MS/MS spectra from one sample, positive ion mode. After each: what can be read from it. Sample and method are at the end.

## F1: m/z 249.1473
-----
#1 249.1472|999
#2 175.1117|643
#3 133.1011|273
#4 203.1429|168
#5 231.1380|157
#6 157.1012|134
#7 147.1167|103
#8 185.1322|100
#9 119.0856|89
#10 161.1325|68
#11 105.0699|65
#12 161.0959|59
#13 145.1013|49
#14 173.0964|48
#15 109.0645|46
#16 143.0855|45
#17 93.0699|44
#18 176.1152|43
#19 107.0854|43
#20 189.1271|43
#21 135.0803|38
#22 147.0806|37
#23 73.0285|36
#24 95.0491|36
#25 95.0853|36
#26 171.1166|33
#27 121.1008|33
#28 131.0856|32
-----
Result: Ion formula C15H21O3+; adduct and structure open. Class: Prenol lipids. It comes off at 154 s.
Peak assignments: 73.0285 C3H5O2+ (loss of C12H16O); 93.0699 C7H9+ (loss of C8H12O3); 95.0491 C6H7O+ (loss of C9H14O2); 95.0853 C7H11+ (loss of C8H10O3); 105.0699 C8H9+ (loss of C7H12O3); 107.0854 C8H11+ (loss of C7H10O3); 109.0645 C7H9O+ (loss of C8H12O2); 119.0856 C9H11+ (loss of C6H10O3); 121.1008 C9H13+ (loss of C6H8O3); 131.0856 C10H11+ (loss of C5H10O3); 133.1011 C10H13+ (loss of C5H8O3); 135.0803 C9H11O+ (loss of C6H10O2); 143.0855 C11H11+ (loss of C4H10O3); 145.1013 C11H13+ (loss of C4H8O3); 147.0806 C10H11O+ (loss of C5H10O2); 147.1167 C11H15+ (loss of C4H6O3); 157.1012 C12H13+ (loss of C3H8O3); 161.0959 C11H13O+ (loss of C4H8O2); 161.1325 C12H17+ (loss of C3H4O3); 171.1166 C13H15+ (loss of C2H6O3); 173.0964 C12H13O+ (loss of C3H8O2); 175.1117 C12H15O+ (loss of C3H6O2); 185.1322 C14H17+ (loss of CH2O2 + H2O); 189.1271 C13H17O+ (loss of C2H4O2); 203.1429 C14H19O+ (loss of CH2O2); 231.1380 C15H19O2+ (loss of H2O); 249.1472 C15H21O3+ (precursor)

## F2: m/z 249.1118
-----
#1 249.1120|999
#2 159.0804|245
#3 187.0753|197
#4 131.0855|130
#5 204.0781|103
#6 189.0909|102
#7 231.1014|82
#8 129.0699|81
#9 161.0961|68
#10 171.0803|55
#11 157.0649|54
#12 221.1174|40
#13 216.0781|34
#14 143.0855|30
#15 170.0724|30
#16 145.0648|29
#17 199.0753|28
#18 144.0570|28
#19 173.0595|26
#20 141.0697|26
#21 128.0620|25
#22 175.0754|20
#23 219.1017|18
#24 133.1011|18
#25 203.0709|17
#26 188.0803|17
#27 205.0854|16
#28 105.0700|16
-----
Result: Ion formula C14H17O4+; adduct and structure open. It comes off at 146 s.
Peak assignments: 105.0700 C8H9+ (loss of C6H8O4); 128.0620 C10H8+•; 129.0699 C10H9+ (loss of C4H8O4); 131.0855 C10H11+ (loss of C4H6O4); 133.1011 C10H13+ (loss of C4H4O4); 141.0697 C11H9+ (loss of C3H8O4); 143.0855 C11H11+ (loss of C3H6O4); 144.0570 C10H8O+•; 145.0648 C10H9O+ (loss of C4H8O3); 157.0649 C11H9O+ (loss of C3H8O3); 159.0804 C11H11O+ (loss of C3H6O3); 161.0961 C11H13O+ (loss of C3H4O3); 170.0724 C12H10O+•; 171.0803 C12H11O+ (loss of C2H6O3); 173.0595 C11H9O2+ (loss of C3H8O2); 175.0754 C11H11O2+ (loss of C3H6O2); 187.0753 C12H11O2+ (loss of C2H6O2); 189.0909 C12H13O2+ (loss of C2H4O2); 199.0753 C13H11O2+ (loss of CH6O2); 203.0709 C12H11O3+ (loss of C2H6O); 204.0781 C12H12O3+•; 205.0854 C12H13O3+ (loss of C2H4O); 216.0781 C13H12O3+•; 219.1017 C13H15O3+ (loss of CH2O); 221.1174 C13H17O3+ (loss of CO); 231.1014 C14H15O3+ (loss of H2O); 249.1120 C14H17O4+ (precursor)

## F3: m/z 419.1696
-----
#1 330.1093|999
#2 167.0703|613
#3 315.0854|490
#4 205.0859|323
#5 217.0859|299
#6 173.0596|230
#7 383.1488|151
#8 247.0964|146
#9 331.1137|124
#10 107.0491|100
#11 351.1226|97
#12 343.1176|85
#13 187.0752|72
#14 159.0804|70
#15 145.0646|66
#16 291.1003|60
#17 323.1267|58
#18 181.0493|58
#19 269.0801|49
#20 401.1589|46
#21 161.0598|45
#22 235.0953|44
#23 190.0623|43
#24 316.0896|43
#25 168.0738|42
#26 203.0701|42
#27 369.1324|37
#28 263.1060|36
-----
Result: Formula C22H26O8, ion [M+H]+. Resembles syringaresinol (C1OC(c2cc(OC)c(O)c(OC)c2)C2COC(c3cc(OC)c(O)c(OC)c3)C12) but not peak for peak; possibly an isomer. (Furanoid lignans). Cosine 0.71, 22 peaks. It comes off at 163 s.
Peak assignments: 107.0491 C7H7O+; 145.0646 C10H9O+; 167.0703 C9H11O3+; 173.0596 C11H9O2+; 181.0493 C9H9O4+; 187.0752 C12H11O2+; 203.0701 C12H11O3+; 205.0859 C12H13O3+; 217.0859 C13H13O3+; 235.0953 C13H15O4+ (loss of C9H12O4); 247.0964 C14H15O4+ (loss of C8H12O4); 291.1003 C19H15O3+ (loss of C3H12O5); 315.0854 C17H15O6+ (loss of C5H12O2); 330.1093 C18H18O6+•; 343.1176 C19H19O6+ (loss of C3H8O2); 351.1226 C21H19O5+ (loss of CH8O3)

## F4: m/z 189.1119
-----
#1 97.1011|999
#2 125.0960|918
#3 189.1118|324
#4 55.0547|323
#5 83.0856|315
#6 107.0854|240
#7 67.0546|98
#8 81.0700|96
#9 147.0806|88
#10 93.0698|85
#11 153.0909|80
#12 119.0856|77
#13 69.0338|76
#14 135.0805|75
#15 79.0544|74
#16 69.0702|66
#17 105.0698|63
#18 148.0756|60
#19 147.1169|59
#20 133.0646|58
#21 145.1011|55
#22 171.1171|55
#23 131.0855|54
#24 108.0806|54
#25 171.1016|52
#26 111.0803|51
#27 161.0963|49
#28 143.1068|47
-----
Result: Ion C9H17O4+, likely [M+H]+ of C9H16O4; structure open. Class: Fatty Acyls. It comes off at 142 s.
Ranked candidates for C9H16O4 [M+H]+: 0.50 Azelaic acid, O=C(O)CCCCCCCC(=O)O; 0.03 3-ethylheptanedioic acid, CCC(CCCC(=O)O)CC(=O)O; 0.03 3,4-dimethylheptanedioic acid, CC(CCC(=O)O)C(C)CC(=O)O; 0.44 something else
Peak assignments: 55.0547 C4H7+ (loss of C5H10O4); 67.0546 C5H7+ (loss of C4H10O4); 69.0338 C4H5O+ (loss of C5H12O3); 69.0702 C5H9+ (loss of C4H8O4); 79.0544 C6H7+ (loss of C3H10O4); 81.0700 C6H9+ (loss of C3H8O4); 83.0856 C6H11+ (loss of C3H6O4); 93.0698 C7H9+ (loss of C2H8O4); 97.1011 C7H13+ (loss of C2H4O4); 105.0698 C8H9+ (loss of CH8O4); 107.0854 C8H11+ (loss of CH6O4); 111.0803 C7H11O+ (loss of C2H6O3); 125.0960 C8H13O+ (loss of CH2O2 + H2O); 135.0805 C9H11O+ (loss of 3 H2O); 143.1068 C8H15O2+ (loss of CH2O2); 153.0909 C9H13O2+ (loss of 2 H2O); 171.1016 C9H15O3+ (loss of H2O); 189.1118 C9H17O4+ (precursor)

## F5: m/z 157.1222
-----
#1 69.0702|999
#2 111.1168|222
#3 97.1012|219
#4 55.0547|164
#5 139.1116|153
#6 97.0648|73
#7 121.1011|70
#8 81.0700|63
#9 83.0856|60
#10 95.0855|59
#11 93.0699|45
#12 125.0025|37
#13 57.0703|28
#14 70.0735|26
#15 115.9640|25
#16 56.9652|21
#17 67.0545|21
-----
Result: Ion C9H17O2+, likely [M+H]+ of C9H16O2; structure open. Class: Lactones. It comes off at 155 s.
Ranked candidates for C9H16O2 [M+H]+: 0.05 Delta-nonalactone, CCCCC1CCCC(=O)O1; 0.04 5-butan-2-yl-3-methyloxolan-2-one, CCC(C)C1CC(C)C(=O)O1; 0.04 3-methyl-6-propyloxan-2-one, CCCC1CCC(C)C(=O)O1; 0.04 7-ethyl-3-methyloxepan-2-one, CCC1CCCC(C)C(=O)O1; 0.83 something else
Peak assignments: 55.0547 C4H7+ (loss of C5H10O2); 69.0702 C5H9+ (loss of C4H8O2); 81.0700 C6H9+ (loss of C3H8O2); 83.0856 C6H11+ (loss of C3H6O2); 93.0699 C7H9+ (loss of C2H8O2); 95.0855 C7H11+ (loss of C2H6O2); 97.0648 C6H9O+ (loss of C3H8O); 97.1012 C7H13+ (loss of C2H4O2); 111.1168 C8H15+ (loss of CH2O2); 121.1011 C9H13+ (loss of 2 H2O); 139.1116 C9H15O+ (loss of H2O)

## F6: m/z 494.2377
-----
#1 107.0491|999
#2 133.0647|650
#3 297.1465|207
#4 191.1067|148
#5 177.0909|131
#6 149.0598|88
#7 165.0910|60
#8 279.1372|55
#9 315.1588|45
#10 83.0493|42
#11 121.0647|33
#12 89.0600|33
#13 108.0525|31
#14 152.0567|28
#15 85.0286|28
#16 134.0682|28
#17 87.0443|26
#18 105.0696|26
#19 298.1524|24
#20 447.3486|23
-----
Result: C25H32O9, seen as [M+NH4]+. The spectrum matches 1,7-bis(4-hydroxyphenyl)-5-[(2R,3R,4S,5S,6R)-3,4,5-trihydroxy-6-(hydroxymethyl)oxan-2-yl]oxyheptan-3-one, O=C(CCc1ccc(O)cc1)CC(CCc1ccc(O)cc1)OC1OC(CO)C(O)C(O)C1O (MSI level 2). A positional isomer or stereoisomer could give the same spectrum. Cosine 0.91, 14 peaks. It comes off at 145 s.
Peak assignments: 85.0286 C4H5O2+; 105.0696 C8H9+; 107.0491 C7H7O+; 121.0647 C8H9O+; 133.0647 C9H9O+; 149.0598 C9H9O2+; 165.0910 C10H13O2+; 177.0909 C11H13O2+; 191.1067 C12H15O2+; 315.1588 C19H23O4+ (loss of C6H13NO5)

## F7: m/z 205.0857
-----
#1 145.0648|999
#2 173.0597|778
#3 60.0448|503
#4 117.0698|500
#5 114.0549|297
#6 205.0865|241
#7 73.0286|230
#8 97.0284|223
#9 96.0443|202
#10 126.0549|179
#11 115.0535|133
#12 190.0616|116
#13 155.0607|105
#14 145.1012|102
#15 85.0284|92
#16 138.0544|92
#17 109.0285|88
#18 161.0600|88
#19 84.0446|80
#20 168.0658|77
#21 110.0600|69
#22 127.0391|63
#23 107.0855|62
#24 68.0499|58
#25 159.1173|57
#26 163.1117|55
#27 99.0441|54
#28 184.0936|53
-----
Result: Ion formula C12H13O3+; adduct and structure open. It comes off at 163 s.
Peak assignments: 73.0286 C3H5O2+ (loss of C9H8O); 85.0284 C4H5O2+ (loss of C8H8O); 97.0284 C5H5O2+ (loss of C7H8O); 99.0441 C5H7O2+ (loss of C7H6O); 107.0855 C8H11+ (loss of C4H2O3); 109.0285 C6H5O2+ (loss of C6H8O); 115.0535 C9H7+ (loss of C3H6O3); 117.0698 C9H9+ (loss of C3H4O3); 127.0391 C6H7O3+ (loss of C6H6); 145.0648 C10H9O+ (loss of C2H4O2); 161.0600 C10H9O2+ (loss of C2H4O); 173.0597 C11H9O2+ (loss of CH4O); 190.0616 C11H10O3+•; 205.0865 C12H13O3+ (precursor)

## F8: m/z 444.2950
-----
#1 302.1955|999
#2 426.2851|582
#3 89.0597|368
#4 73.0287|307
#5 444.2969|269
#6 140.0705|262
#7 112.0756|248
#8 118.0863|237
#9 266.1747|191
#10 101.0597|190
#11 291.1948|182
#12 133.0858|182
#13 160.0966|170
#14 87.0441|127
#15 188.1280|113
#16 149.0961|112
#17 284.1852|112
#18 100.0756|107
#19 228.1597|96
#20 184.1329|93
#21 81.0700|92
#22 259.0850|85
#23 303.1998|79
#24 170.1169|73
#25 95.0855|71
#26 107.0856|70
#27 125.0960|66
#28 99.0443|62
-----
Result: Ion formula C23H42NO7+; adduct and structure open. It comes off at 155 s.
Peak assignments: 73.0287 C3H5O2+; 81.0700 C6H9+; 87.0441 C4H7O2+; 89.0597 C4H9O2+; 95.0855 C7H11+; 99.0443 C5H7O2+; 100.0756 C5H10NO+; 101.0597 C5H9O2+; 107.0856 C8H11+; 112.0756 C6H10NO+; 118.0863 C5H12NO2+; 125.0960 C8H13O+; 133.0858 C6H13O3+; 140.0705 C7H10NO2+; 149.0961 C10H13O+; 160.0966 C7H14NO3+; 170.1169 C9H16NO2+; 184.1329 C10H18NO2+; 188.1280 C9H18NO3+; 228.1597 C12H22NO3+; 266.1747 C15H24NO3+ (loss of C8H18O4); 284.1852 C15H26NO4+ (loss of C8H16O3); 302.1955 C15H28NO5+ (loss of C8H14O2); 426.2851 C23H40NO6+ (loss of H2O); 444.2969 C23H42NO7+ (precursor)

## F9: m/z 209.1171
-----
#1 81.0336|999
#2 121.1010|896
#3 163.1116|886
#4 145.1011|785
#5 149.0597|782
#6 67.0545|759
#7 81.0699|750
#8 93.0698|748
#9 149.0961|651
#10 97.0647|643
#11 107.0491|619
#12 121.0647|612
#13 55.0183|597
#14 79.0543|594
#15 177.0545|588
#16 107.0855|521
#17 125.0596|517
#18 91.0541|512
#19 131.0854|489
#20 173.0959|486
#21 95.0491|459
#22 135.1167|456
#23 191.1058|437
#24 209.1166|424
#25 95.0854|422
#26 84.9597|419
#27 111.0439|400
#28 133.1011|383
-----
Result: Ion formula C12H17O3+; adduct and structure open. It comes off at 142 s.
Peak assignments: 55.0183 C3H3O+ (loss of C9H14O2); 67.0545 C5H7+ (loss of C7H10O3); 79.0543 C6H7+ (loss of C6H10O3); 81.0336 C5H5O+ (loss of C7H12O2); 81.0699 C6H9+ (loss of C6H8O3); 91.0541 C7H7+ (loss of C5H10O3); 93.0698 C7H9+ (loss of C5H8O3); 95.0491 C6H7O+ (loss of C6H10O2); 95.0854 C7H11+ (loss of C5H6O3); 97.0647 C6H9O+ (loss of C6H8O2); 107.0491 C7H7O+ (loss of C5H10O2); 107.0855 C8H11+ (loss of C4H6O3); 111.0439 C6H7O2+ (loss of C6H10O); 121.0647 C8H9O+ (loss of C4H8O2); 121.1010 C9H13+ (loss of C3H4O3); 125.0596 C7H9O2+ (loss of C5H8O); 131.0854 C10H11+ (loss of C2H6O3); 133.1011 C10H13+ (loss of C2H4O3); 135.1167 C10H15+ (loss of C2H2O3); 145.1011 C11H13+ (loss of CH2O2 + H2O); 149.0597 C9H9O2+ (loss of C3H8O); 149.0961 C10H13O+ (loss of C2H4O2); 163.1116 C11H15O+ (loss of CH2O2); 173.0959 C12H13O+ (loss of 2 H2O); 191.1058 C12H15O2+ (loss of H2O); 209.1166 C12H17O3+ (precursor)

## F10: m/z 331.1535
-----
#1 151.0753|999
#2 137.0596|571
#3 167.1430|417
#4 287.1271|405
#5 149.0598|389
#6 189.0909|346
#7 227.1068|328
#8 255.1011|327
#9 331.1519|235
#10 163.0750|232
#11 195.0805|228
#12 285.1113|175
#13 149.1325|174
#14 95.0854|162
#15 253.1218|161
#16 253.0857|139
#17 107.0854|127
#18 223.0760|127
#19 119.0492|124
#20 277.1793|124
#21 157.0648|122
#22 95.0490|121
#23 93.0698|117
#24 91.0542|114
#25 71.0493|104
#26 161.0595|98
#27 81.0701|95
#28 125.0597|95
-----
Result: Ion formula C19H23O5+; adduct and structure open. It comes off at 152 s.
Peak assignments: 71.0493 C4H7O+; 81.0701 C6H9+; 91.0542 C7H7+; 93.0698 C7H9+; 95.0490 C6H7O+; 95.0854 C7H11+; 107.0854 C8H11+; 119.0492 C8H7O+; 125.0597 C7H9O2+; 137.0596 C8H9O2+ (loss of C11H14O3); 149.0598 C9H9O2+ (loss of C10H14O3); 149.1325 C11H17+ (loss of C8H6O5); 151.0753 C9H11O2+ (loss of C10H12O3); 157.0648 C11H9O+ (loss of C8H14O4); 161.0595 C10H9O2+ (loss of C9H14O3); 163.0750 C10H11O2+ (loss of C9H12O3); 167.1430 C11H19O+ (loss of C8H4O4); 189.0909 C12H13O2+ (loss of C7H10O3); 195.0805 C14H11O+ (loss of C5H12O4); 227.1068 C15H15O2+ (loss of C4H8O3); 253.0857 C16H13O3+ (loss of C3H10O2); 253.1218 C17H17O2+ (loss of C2H6O3); 255.1011 C16H15O3+ (loss of C3H8O2); 285.1113 C17H17O4+ (loss of C2H6O); 287.1271 C17H19O4+ (loss of C2H4O); 331.1519 C19H23O5+ (precursor)

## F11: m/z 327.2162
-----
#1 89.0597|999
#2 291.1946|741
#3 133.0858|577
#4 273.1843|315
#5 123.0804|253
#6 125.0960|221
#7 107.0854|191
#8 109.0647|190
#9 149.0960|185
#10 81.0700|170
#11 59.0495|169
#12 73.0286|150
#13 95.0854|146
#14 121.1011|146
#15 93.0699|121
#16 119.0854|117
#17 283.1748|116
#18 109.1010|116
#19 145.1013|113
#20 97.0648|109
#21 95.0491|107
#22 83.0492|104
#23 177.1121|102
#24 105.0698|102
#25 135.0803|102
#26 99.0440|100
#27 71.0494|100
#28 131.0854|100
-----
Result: Ion C18H31O5+, likely [M+H]+ of C18H30O5; structure open. It comes off at 162 s.
Peak assignments: 59.0495 C3H7O+; 71.0494 C4H7O+; 73.0286 C3H5O2+; 81.0700 C6H9+; 83.0492 C5H7O+; 93.0699 C7H9+; 95.0491 C6H7O+; 95.0854 C7H11+; 97.0648 C6H9O+; 99.0440 C5H7O2+; 105.0698 C8H9+; 107.0854 C8H11+; 109.0647 C7H9O+; 109.1010 C8H13+; 119.0854 C9H11+; 121.1011 C9H13+; 123.0804 C8H11O+; 125.0960 C8H13O+; 131.0854 C10H11+ (loss of C8H20O5); 135.0803 C9H11O+ (loss of C9H20O4); 145.1013 C11H13+ (loss of C7H18O5); 149.0960 C10H13O+ (loss of C8H18O4); 273.1843 C18H25O2+ (loss of 3 H2O); 291.1946 C18H27O3+ (loss of 2 H2O)

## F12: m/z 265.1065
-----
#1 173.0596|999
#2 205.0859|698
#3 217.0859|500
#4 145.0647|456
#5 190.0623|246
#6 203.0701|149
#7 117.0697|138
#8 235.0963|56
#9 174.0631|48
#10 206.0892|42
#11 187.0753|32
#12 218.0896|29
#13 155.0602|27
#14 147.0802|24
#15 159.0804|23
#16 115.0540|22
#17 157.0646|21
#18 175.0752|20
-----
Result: Ion formula C14H17O5+; adduct and structure open. It comes off at 162 s.
Peak assignments: 117.0697 C9H9+ (loss of C5H8O5); 145.0647 C10H9O+ (loss of C4H8O4); 173.0596 C11H9O2+ (loss of C3H8O3); 190.0623 C11H10O3+•; 203.0701 C12H11O3+ (loss of C2H6O2); 205.0859 C12H13O3+ (loss of C2H4O2); 217.0859 C13H13O3+ (loss of CH4O2); 235.0963 C13H15O4+ (loss of CH2O)

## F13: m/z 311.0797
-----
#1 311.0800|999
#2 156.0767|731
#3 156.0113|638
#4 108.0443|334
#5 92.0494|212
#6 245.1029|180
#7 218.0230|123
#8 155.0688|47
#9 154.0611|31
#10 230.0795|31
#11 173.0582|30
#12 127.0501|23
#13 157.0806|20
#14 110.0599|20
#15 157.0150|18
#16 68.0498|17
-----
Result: Neutral formula C12H14N4O4S ([M+H]+); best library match Sulfadimethoxine, SMILES COc1cc(NS(=O)(=O)c2ccc(N)cc2)nc(OC)n1. Ambiguous: Sulfadoxine (COc1ncnc(NS(=O)(=O)c2ccc(N)cc2)c1OC) fits too. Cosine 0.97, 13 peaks. It comes off at 157 s.
Peak assignments: 92.0494 C6H6N+; 108.0443 C6H6NO+; 110.0599 C6H8NO+; 127.0501 C5H7N2O2+ (loss of C7H8N2O2S); 154.0611 C6H8N3O2+ (loss of C6H7NO2S); 156.0113 C6H6NO2S+ (loss of C6H9N3O2); 156.0767 C6H10N3O2+ (loss of C6H5NO2S); 218.0230 C6H8N3O4S+ (loss of C6H7N); 245.1029 C12H13N4O2+ (loss of H2O2S); 311.0800 C12H15N4O4S+ (precursor)

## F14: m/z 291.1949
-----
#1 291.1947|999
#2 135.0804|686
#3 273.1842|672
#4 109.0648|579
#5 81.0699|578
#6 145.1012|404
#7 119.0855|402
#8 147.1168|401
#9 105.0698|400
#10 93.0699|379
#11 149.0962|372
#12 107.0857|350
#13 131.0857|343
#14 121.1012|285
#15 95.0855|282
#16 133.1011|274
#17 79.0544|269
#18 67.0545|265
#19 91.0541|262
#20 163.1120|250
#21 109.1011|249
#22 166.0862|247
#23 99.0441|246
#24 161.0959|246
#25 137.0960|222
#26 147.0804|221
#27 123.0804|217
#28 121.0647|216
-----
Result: Ion formula C18H27O3+; adduct and structure open. It comes off at 160 s.
Peak assignments: 67.0545 C5H7+; 79.0544 C6H7+; 81.0699 C6H9+; 91.0541 C7H7+; 93.0699 C7H9+ (loss of C11H18O3); 95.0855 C7H11+ (loss of C11H16O3); 99.0441 C5H7O2+ (loss of C13H20O); 105.0698 C8H9+ (loss of C10H18O3); 107.0857 C8H11+ (loss of C10H16O3); 109.0648 C7H9O+ (loss of C11H18O2); 109.1011 C8H13+ (loss of C10H14O3); 119.0855 C9H11+ (loss of C9H16O3); 121.0647 C8H9O+ (loss of C10H18O2); 121.1012 C9H13+ (loss of C9H14O3); 123.0804 C8H11O+ (loss of C10H16O2); 131.0857 C10H11+ (loss of C8H16O3); 133.1011 C10H13+ (loss of C8H14O3); 135.0804 C9H11O+ (loss of C9H16O2); 137.0960 C9H13O+ (loss of C9H14O2); 145.1012 C11H13+ (loss of C7H14O3); 147.0804 C10H11O+ (loss of C8H16O2); 147.1168 C11H15+ (loss of C7H12O3); 149.0962 C10H13O+ (loss of C8H14O2); 161.0959 C11H13O+ (loss of C7H14O2); 163.1120 C11H15O+ (loss of C7H12O2); 273.1842 C18H25O2+ (loss of H2O); 291.1947 C18H27O3+ (precursor)

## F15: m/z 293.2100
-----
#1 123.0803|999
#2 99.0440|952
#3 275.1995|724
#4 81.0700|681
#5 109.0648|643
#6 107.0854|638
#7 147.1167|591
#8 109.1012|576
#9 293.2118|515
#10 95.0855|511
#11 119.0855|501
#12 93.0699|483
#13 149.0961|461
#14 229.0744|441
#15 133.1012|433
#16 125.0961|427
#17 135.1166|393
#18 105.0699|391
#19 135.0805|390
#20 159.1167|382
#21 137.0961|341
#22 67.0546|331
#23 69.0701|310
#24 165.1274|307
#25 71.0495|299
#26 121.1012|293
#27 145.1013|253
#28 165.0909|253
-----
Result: Ion formula C18H29O3+; adduct and structure open. It comes off at 152 s.
Peak assignments: 67.0546 C5H7+; 69.0701 C5H9+; 71.0495 C4H7O+; 81.0700 C6H9+; 93.0699 C7H9+; 95.0855 C7H11+ (loss of C11H18O3); 99.0440 C5H7O2+ (loss of C13H22O); 105.0699 C8H9+ (loss of C10H20O3); 107.0854 C8H11+ (loss of C10H18O3); 109.0648 C7H9O+ (loss of C11H20O2); 109.1012 C8H13+ (loss of C10H16O3); 119.0855 C9H11+ (loss of C9H18O3); 121.1012 C9H13+ (loss of C9H16O3); 123.0803 C8H11O+ (loss of C10H18O2); 125.0961 C8H13O+ (loss of C10H16O2); 133.1012 C10H13+ (loss of C8H16O3); 135.0805 C9H11O+ (loss of C9H18O2); 135.1166 C10H15+ (loss of C8H14O3); 137.0961 C9H13O+ (loss of C9H16O2); 145.1013 C11H13+ (loss of C7H16O3); 147.1167 C11H15+ (loss of C7H14O3); 149.0961 C10H13O+ (loss of C8H16O2); 159.1167 C12H15+ (loss of C6H14O3); 165.0909 C10H13O2+ (loss of C8H16O); 165.1274 C11H17O+ (loss of C7H12O2); 275.1995 C18H27O2+ (loss of H2O); 293.2118 C18H29O3+ (precursor)

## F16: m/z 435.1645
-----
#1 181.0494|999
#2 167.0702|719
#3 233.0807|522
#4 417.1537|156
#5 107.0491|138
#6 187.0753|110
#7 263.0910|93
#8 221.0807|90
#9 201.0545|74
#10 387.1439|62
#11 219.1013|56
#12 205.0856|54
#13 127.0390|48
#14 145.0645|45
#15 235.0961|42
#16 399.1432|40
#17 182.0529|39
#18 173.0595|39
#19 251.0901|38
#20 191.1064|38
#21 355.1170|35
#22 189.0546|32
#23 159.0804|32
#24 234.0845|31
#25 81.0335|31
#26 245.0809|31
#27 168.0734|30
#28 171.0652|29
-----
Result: Ion C22H27O9+, likely [M+H]+ of C22H26O9; structure open. Class: Furanoid lignans. It comes off at 146 s.
Ranked candidates for C22H26O9 [M+H]+: 0.45 Ciwujiatone, COc1cc(C(=O)C2COC(c3cc(OC)c(O)c(OC)c3)C2CO)cc(OC)c1O; 0.03 COc1cc(C2OCC3C2COC3(O)c2cc(OC)c(O)c(OC)c2)cc(OC)c1O (in silico); 0.52 something else
Peak assignments: 107.0491 C7H7O+; 127.0390 C6H7O3+; 145.0645 C10H9O+; 167.0702 C9H11O3+; 181.0494 C9H9O4+; 187.0753 C12H11O2+; 201.0545 C12H9O3+; 205.0856 C12H13O3+; 219.1013 C13H15O3+; 221.0807 C12H13O4+; 233.0807 C13H13O4+; 235.0961 C13H15O4+; 263.0910 C14H15O5+ (loss of C8H12O4); 387.1439 C21H23O7+ (loss of CH4O2); 417.1537 C22H25O8+ (loss of H2O)

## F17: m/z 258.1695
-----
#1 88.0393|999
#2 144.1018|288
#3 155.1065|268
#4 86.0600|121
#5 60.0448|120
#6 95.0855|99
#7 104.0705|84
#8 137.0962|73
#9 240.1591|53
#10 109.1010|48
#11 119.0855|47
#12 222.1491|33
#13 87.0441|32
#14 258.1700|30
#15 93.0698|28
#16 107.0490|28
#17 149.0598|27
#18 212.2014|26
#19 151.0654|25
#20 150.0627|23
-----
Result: Ion C13H24NO4+, likely [M+H]+ of C13H23NO4; structure open. Class: Carboxylic acids and derivatives. It comes off at 156 s.
Peak assignments: 60.0448 C2H6NO+ (loss of C11H18O3); 86.0600 C4H8NO+ (loss of C9H16O3); 88.0393 C3H6NO2+ (loss of C10H18O2); 95.0855 C7H11+ (loss of C6H13NO4); 104.0705 C4H10NO2+ (loss of C9H14O2); 109.1010 C8H13+ (loss of C5H11NO4); 119.0855 C9H11+ (loss of C4H13NO4); 137.0962 C9H13O+ (loss of C4H11NO3); 144.1018 C7H14NO2+ (loss of C6H10O2); 155.1065 C9H15O2+ (loss of C4H9NO2); 240.1591 C13H22NO3+ (loss of H2O); 258.1700 C13H24NO4+ (precursor)

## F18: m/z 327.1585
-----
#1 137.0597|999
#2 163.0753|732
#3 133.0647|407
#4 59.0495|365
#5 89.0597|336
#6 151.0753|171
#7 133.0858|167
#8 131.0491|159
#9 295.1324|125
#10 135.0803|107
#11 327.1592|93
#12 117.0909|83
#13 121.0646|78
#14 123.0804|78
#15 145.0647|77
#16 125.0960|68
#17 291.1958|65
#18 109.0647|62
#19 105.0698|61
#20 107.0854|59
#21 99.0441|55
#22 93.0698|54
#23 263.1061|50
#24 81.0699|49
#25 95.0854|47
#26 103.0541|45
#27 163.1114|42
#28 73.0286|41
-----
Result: Ion formula C20H23O4+; adduct and structure open. It comes off at 147 s.
Peak assignments: 59.0495 C3H7O+; 73.0286 C3H5O2+; 81.0699 C6H9+; 93.0698 C7H9+; 95.0854 C7H11+; 99.0441 C5H7O2+; 103.0541 C8H7+; 105.0698 C8H9+; 107.0854 C8H11+; 109.0647 C7H9O+; 117.0909 C6H13O2+; 121.0646 C8H9O+; 123.0804 C8H11O+; 125.0960 C8H13O+; 131.0491 C9H7O+ (loss of C11H16O3); 133.0647 C9H9O+ (loss of C11H14O3); 135.0803 C9H11O+ (loss of C11H12O3); 137.0597 C8H9O2+ (loss of C12H14O2); 145.0647 C10H9O+ (loss of C10H14O3); 151.0753 C9H11O2+ (loss of C11H12O2); 163.0753 C10H11O2+ (loss of C10H12O2); 163.1114 C11H15O+ (loss of C9H8O3); 263.1061 C18H15O2+ (loss of C2H8O2); 295.1324 C19H19O3+ (loss of CH4O); 327.1592 C20H23O4+ (precursor)

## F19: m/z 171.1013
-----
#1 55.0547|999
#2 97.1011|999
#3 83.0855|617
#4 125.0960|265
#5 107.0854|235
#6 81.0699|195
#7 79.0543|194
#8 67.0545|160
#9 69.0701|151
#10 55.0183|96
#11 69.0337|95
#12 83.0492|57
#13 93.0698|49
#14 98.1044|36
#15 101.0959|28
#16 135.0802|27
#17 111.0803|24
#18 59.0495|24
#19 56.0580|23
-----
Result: Ion formula C9H15O3+; adduct and structure open. Class: Lactones. It comes off at 140 s.
Peak assignments: 55.0183 C3H3O+ (loss of C6H12O2); 55.0547 C4H7+ (loss of C5H8O3); 67.0545 C5H7+ (loss of C4H8O3); 69.0337 C4H5O+ (loss of C5H10O2); 69.0701 C5H9+ (loss of C4H6O3); 79.0543 C6H7+ (loss of C3H8O3); 81.0699 C6H9+ (loss of C3H6O3); 83.0492 C5H7O+ (loss of C4H8O2); 83.0855 C6H11+ (loss of C3H4O3); 93.0698 C7H9+ (loss of C2H6O3); 97.1011 C7H13+ (loss of C2H2O3); 107.0854 C8H11+ (loss of CH2O2 + H2O); 125.0960 C8H13O+ (loss of CH2O2)

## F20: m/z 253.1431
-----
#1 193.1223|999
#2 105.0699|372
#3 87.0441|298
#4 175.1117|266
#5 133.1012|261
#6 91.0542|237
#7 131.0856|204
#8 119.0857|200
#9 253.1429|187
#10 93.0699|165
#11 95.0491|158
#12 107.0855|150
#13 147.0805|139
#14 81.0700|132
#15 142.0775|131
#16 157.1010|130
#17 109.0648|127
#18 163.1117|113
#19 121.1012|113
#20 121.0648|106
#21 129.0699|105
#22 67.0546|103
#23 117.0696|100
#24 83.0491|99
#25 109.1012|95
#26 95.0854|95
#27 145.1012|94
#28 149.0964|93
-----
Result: Ion formula C14H21O4+; adduct and structure open. It comes off at 158 s.
Peak assignments: 67.0546 C5H7+ (loss of C9H14O4); 81.0700 C6H9+ (loss of C8H12O4); 83.0491 C5H7O+ (loss of C9H14O3); 87.0441 C4H7O2+ (loss of C10H14O2); 91.0542 C7H7+ (loss of C7H14O4); 93.0699 C7H9+ (loss of C7H12O4); 95.0491 C6H7O+ (loss of C8H14O3); 95.0854 C7H11+ (loss of C7H10O4); 105.0699 C8H9+ (loss of C6H12O4); 107.0855 C8H11+ (loss of C6H10O4); 109.0648 C7H9O+ (loss of C7H12O3); 109.1012 C8H13+ (loss of C6H8O4); 117.0696 C9H9+ (loss of C5H12O4); 119.0857 C9H11+ (loss of C5H10O4); 121.0648 C8H9O+ (loss of C6H12O3); 121.1012 C9H13+ (loss of C5H8O4); 129.0699 C10H9+ (loss of C4H12O4); 131.0856 C10H11+ (loss of C4H10O4); 133.1012 C10H13+ (loss of C4H8O4); 142.0775 C11H10+•; 145.1012 C11H13+ (loss of C3H8O4); 147.0805 C10H11O+ (loss of C4H10O3); 149.0964 C10H13O+ (loss of C4H8O3); 157.1010 C12H13+ (loss of C2H8O4); 163.1117 C11H15O+ (loss of C3H6O3); 175.1117 C12H15O+ (loss of C2H6O3); 193.1223 C12H17O2+ (loss of C2H4O2); 253.1429 C14H21O4+ (precursor)

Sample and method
Source given for the study: environmental samples
Mass spectrometer: Q Exactive
Preparation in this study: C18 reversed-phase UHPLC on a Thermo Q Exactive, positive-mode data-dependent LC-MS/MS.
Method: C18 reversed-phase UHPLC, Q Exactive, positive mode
Data set: EMP 500 Metabolomics
Accession: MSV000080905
